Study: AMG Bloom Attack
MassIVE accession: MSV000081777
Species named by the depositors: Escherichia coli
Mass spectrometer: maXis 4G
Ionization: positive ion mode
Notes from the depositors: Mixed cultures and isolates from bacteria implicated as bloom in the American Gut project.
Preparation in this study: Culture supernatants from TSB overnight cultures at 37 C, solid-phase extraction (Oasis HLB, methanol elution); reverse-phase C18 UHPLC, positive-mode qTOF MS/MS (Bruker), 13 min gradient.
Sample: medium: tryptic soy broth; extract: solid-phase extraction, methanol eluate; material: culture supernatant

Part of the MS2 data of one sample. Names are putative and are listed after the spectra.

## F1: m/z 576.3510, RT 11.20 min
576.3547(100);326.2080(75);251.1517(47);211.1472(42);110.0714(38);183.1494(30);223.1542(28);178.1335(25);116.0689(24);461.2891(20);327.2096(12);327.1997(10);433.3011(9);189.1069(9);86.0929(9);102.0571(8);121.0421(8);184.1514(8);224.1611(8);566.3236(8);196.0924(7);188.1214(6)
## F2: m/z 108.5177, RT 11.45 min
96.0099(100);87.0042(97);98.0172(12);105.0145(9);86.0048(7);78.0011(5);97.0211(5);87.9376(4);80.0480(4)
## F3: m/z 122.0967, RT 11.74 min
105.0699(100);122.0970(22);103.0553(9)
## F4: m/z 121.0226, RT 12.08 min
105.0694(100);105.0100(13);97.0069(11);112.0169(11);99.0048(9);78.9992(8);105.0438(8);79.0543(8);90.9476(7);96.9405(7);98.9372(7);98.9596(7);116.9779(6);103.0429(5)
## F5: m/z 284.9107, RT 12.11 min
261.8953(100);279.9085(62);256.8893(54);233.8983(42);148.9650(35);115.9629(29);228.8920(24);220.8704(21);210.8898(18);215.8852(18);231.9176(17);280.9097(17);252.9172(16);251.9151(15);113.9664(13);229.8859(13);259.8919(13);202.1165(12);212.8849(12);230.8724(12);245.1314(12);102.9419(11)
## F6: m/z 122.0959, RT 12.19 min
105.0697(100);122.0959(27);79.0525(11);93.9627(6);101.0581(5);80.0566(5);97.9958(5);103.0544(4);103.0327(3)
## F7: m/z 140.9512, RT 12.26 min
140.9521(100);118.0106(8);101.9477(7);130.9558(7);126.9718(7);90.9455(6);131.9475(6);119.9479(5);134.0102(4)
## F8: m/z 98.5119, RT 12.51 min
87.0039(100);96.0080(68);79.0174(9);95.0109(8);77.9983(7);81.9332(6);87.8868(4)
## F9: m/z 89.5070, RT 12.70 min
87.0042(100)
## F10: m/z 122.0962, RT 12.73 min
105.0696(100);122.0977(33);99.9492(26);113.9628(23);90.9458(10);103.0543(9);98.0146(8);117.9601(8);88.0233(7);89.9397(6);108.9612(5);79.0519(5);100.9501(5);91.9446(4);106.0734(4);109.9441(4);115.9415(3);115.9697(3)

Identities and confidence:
F1 (576.3510): No annotation.
F2 (108.5177): No confident match or formula.
F3 (122.0967): Composition C8H12N+; not identified further. Class: Benzene and substituted derivatives.
Fragment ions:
- 105.0699 C8H9+ loss of NH3
- 122.0970 C8H12N+ (precursor)
F4 (121.0226): Unassigned.
F5 (284.9107): No annotation.
F6 (122.0959): Composition C8H12N+; not identified further. Class: Benzene and substituted derivatives.
Fragment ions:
- 79.0525 C6H7+ loss of C2H5N
- 105.0697 C8H9+ loss of NH3
- 122.0959 C8H12N+ (precursor)
F7 (140.9512): No annotation.
F8 (98.5119): No annotation.
F9 (89.5070): No annotation.
F10 (122.0962): Composition C8H12N+; not identified further. Class: Benzene and substituted derivatives.
Fragment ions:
- 105.0696 C8H9+ loss of NH3
